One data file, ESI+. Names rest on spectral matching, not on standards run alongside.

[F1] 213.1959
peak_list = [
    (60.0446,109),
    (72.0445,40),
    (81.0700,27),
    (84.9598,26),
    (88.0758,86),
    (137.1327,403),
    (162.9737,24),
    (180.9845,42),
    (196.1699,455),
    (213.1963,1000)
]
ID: The ion is C12H25N2O+. tR 10.7 min.
Annotated peaks: 60.0446 C2H6NO+; 72.0445 C3H6NO+; 81.0700 C6H9+; 88.0758 C4H10NO+; 137.1327 C10H17+; 196.1699 C12H22NO+; 213.1963 C12H25N2O+ precursor

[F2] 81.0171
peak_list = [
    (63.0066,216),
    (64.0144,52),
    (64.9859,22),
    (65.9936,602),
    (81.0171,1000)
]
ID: No annotation. tR 10.8 min.

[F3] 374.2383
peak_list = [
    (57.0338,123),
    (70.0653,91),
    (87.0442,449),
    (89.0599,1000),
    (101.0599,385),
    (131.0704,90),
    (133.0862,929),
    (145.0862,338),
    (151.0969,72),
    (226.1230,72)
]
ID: Ion C15H36NO9+, likely [M+NH4]+ of C15H32O9; structure open. Likely class: Glycerolipids. tR 10.9 min.
Annotated peaks: 57.0338 C3H5O+; 87.0442 C4H7O2+; 89.0599 C4H9O2+; 101.0599 C5H9O2+; 131.0704 C6H11O3+; 133.0862 C6H13O3+; 145.0862 C7H13O3+; 151.0969 C6H15O4+
Candidates for C15H32O9 [M+NH4]+, with the chance of each: 1,3-bis[2-[2-(2-hydroxyethoxy)ethoxy]ethoxy]propan-2-ol, OCCOCCOCCOCC(O)COCCOCCOCCO: 0.32; OCCOCCOCC(COCCOCCO)OCCOCCO: 0.07; OCCOCCOCCOCCOCCOCCOCC(O)CO: 0.04; none of these: 0.57

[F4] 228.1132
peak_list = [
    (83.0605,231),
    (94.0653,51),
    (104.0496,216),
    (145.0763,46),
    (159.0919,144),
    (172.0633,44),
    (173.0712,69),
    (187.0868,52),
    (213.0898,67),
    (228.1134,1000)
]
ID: The ion is C13H14N3O+. tR 10.9 min.
Annotated peaks: 83.0605 C4H7N2+; 94.0653 C6H8N+; 104.0496 C7H6N+; 145.0763 C9H9N2+; 159.0919 C10H11N2+; 172.0633 C10H8N2O+•; 173.0712 C10H9N2O+; 187.0868 C11H11N2O+; 213.0898 C12H11N3O+•; 228.1134 C13H14N3O+ precursor

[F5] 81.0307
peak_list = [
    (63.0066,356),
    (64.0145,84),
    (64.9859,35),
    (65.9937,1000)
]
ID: Unassigned. tR 10.9 min.

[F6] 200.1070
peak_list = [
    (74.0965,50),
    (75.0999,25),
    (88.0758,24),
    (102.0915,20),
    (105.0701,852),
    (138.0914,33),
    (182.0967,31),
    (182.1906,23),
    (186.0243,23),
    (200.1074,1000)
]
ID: The ion is C13H14NO+. tR 11.0 min.
Annotated peaks: 105.0701 C8H9+; 200.1074 C13H14NO+ precursor

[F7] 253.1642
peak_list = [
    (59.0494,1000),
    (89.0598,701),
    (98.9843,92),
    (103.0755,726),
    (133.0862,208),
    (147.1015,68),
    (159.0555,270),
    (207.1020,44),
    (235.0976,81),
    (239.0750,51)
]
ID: C11H24O6, [M+H]+: 2,5,8,11,14-Pentaoxahexadecan-16-ol or an isomer (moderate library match). COCCOCCOCCOCCOCCO. (Organooxygen compounds). tR 11.2 min.
Annotated peaks: 59.0494 C3H7O+; 89.0598 C4H9O2+; 103.0755 C5H11O2+; 133.0862 C6H13O3+; 147.1015 C7H15O3+

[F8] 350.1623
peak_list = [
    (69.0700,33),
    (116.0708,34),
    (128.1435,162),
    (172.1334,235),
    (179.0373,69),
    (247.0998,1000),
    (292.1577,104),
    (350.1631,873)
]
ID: Ion C18H25ClN3O2+, likely [M+H]+ of C18H24ClN3O2; structure open. Likely class: Quinolines and derivatives. tR 11.2 min.
Annotated peaks: 128.1435 C8H18N+; 172.1334 C9H18NO2+; 179.0373 C9H8ClN2+; 247.0998 C14H16ClN2+; 292.1577 C16H23ClN3+; 350.1631 C18H25ClN3O2+ precursor
Candidates for C18H24ClN3O2 [M+H]+, with the chance of each: CCN(CCCC(C)Nc1ccnc2cc(Cl)ccc12)CC(=O)O (in silico): 0.19; none of these: 0.81

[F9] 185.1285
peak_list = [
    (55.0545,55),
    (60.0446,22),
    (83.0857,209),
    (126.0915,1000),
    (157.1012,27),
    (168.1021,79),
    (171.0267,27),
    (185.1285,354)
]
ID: The ion is C9H17N2O2+. tR 11.3 min.
Annotated peaks: 55.0545 C4H7+; 83.0857 C6H11+; 126.0915 C7H12NO+; 168.1021 C9H14NO2+; 185.1285 C9H17N2O2+ precursor

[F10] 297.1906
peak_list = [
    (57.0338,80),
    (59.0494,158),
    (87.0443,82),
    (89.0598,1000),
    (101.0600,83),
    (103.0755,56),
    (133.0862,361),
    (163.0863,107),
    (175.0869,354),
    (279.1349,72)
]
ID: Ion C13H29O7+, likely [M+H]+ of C13H28O7; structure open. Likely class: Organooxygen compounds. tR 11.6 min.
Annotated peaks: 57.0338 C3H5O+; 59.0494 C3H7O+; 87.0443 C4H7O2+; 89.0598 C4H9O2+; 101.0600 C5H9O2+; 103.0755 C5H11O2+; 133.0862 C6H13O3+
Candidates for C13H28O7 [M+H]+, with the chance of each: hexaethylene glycol monomethyl ether, COCCOCCOCCOCCOCCOCCO: 0.19; CC(CO)OCCOCCOCCOCCOCCO (in silico): 0.11; OCCCOCCOCCOCCOCCOCCO: 0.10; CC(O)COCCOCCOCCOCCOCCO: 0.09; none of these: 0.51

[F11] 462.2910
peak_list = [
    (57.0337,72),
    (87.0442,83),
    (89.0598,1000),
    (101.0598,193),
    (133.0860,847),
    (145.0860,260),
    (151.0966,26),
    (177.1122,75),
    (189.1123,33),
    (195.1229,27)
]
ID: Ion C19H44NO11+, likely [M+NH4]+ of C19H40O11; structure open. Likely class: Glycerolipids. tR 11.6 min.
Annotated peaks: 57.0337 C3H5O+; 87.0442 C4H7O2+; 89.0598 C4H9O2+; 101.0598 C5H9O2+; 133.0860 C6H13O3+; 145.0860 C7H13O3+; 177.1122 C8H17O4+
Candidates for C19H40O11 [M+NH4]+, with the chance of each: OCCOCCOCCOCCOCC(O)COCCOCCOCCOCCO (in silico): 0.06; OCCOCCOCCOCCOCCOCC(O)COCCOCCOCCO (in silico): 0.05; none of these: 0.89

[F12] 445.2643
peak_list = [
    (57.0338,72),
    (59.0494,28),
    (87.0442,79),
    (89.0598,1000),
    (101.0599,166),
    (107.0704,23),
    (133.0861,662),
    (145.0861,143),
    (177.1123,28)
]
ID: Ion C19H41O11+, likely [M+H]+ of C19H40O11; structure open. Likely class: Glycerolipids. tR 11.7 min.
Annotated peaks: 57.0338 C3H5O+; 87.0442 C4H7O2+; 89.0598 C4H9O2+; 101.0599 C5H9O2+; 133.0861 C6H13O3+; 145.0861 C7H13O3+

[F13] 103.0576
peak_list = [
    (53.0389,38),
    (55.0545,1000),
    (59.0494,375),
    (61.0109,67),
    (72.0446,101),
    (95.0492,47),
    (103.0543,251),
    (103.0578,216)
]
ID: Ion C5H11S+, likely [M+H]+ of C5H10S; structure open. tR 11.8 min.
Annotated peaks: 55.0545 C4H7+; 61.0109 C2H5S+; 103.0578 C5H11S+ precursor
Candidates for C5H10S [M+H]+, with the chance of each: 1-(Methylthio)-1-butene, CCC=CSC: 0.18; pentane-2-thione, CCCC(C)=S: 0.05; methylsulfanylmethylcyclopropane, CSCC1CC1: 0.03; none of these: 0.74

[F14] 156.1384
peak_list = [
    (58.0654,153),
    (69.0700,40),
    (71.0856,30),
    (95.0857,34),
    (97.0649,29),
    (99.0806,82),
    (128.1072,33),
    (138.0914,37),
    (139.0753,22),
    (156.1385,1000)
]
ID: The ion is C9H18NO+. tR 11.8 min.
Annotated peaks: 58.0654 C3H8N+; 69.0700 C5H9+; 71.0856 C5H11+; 95.0857 C7H11+; 97.0649 C6H9O+; 99.0806 C6H11O+; 128.1072 C7H14NO+; 156.1385 C9H18NO+ precursor

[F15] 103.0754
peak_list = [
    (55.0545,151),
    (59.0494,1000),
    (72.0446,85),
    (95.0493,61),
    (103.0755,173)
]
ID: The ion is C5H11O2+. Possibly formed in the source. tR 11.9 min.
Annotated peaks: 55.0545 C4H7+; 59.0494 C3H7O+; 103.0755 C5H11O2+ precursor

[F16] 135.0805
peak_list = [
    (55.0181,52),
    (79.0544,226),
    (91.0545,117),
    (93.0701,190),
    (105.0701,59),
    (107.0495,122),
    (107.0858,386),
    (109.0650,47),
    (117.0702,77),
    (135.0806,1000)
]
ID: The ion is C9H11O+. tR 11.9 min.
Annotated peaks: 55.0181 C3H3O+; 79.0544 C6H7+; 91.0545 C7H7+; 93.0701 C7H9+; 105.0701 C8H9+; 107.0495 C7H7O+; 107.0858 C8H11+; 109.0650 C7H9O+; 117.0702 C9H9+; 135.0806 C9H11O+ precursor

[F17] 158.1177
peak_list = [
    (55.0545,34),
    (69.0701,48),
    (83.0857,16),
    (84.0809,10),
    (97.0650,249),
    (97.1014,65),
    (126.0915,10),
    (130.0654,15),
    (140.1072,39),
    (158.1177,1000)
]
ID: The ion is C8H16NO2+. tR 12.0 min.
Annotated peaks: 55.0545 C4H7+; 69.0701 C5H9+; 83.0857 C6H11+; 84.0809 C5H10N+; 97.0650 C6H9O+; 97.1014 C7H13+; 126.0915 C7H12NO+; 140.1072 C8H14NO+; 158.1177 C8H16NO2+ precursor

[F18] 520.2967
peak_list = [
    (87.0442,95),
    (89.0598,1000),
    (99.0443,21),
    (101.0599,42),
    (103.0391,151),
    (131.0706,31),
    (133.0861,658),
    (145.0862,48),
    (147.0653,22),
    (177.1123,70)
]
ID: Ion C21H46NO13+, likely [M+NH4]+ of C21H42O13; structure open. tR 12.1 min.
Annotated peaks: 87.0442 C4H7O2+; 89.0598 C4H9O2+; 101.0599 C5H9O2+; 103.0391 C4H7O3+; 133.0861 C6H13O3+; 145.0862 C7H13O3+; 177.1123 C8H17O4+

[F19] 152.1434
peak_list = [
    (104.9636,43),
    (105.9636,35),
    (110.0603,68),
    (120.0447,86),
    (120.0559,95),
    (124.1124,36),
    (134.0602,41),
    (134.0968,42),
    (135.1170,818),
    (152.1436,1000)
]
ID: The ion is C10H18N+. Likely class: Organonitrogen compounds. tR 12.1 min.
Annotated peaks: 124.1124 C8H14N+; 135.1170 C10H15+; 152.1436 C10H18N+ precursor

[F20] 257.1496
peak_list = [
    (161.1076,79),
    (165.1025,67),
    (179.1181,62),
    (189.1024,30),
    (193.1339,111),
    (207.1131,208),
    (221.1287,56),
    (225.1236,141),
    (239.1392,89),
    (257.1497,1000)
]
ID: Ion C12H21N2O4+, likely [M+H]+ of C12H20N2O4; structure open. tR 12.3 min.
Annotated peaks: 161.1076 C10H13N2+; 165.1025 C9H13N2O+; 179.1181 C10H15N2O+; 189.1024 C11H13N2O+; 193.1339 C11H17N2O+; 207.1131 C11H15N2O2+; 221.1287 C12H17N2O2+; 225.1236 C11H17N2O3+; 239.1392 C12H19N2O3+; 257.1497 C12H21N2O4+ precursor

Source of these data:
Acquired on: Q Exactive HF
Extract: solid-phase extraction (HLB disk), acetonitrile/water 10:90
Setting: river, Luxembourg monitoring
Material: river surface water
Method: LC-HRMS Q Exactive HF, positive mode
Title: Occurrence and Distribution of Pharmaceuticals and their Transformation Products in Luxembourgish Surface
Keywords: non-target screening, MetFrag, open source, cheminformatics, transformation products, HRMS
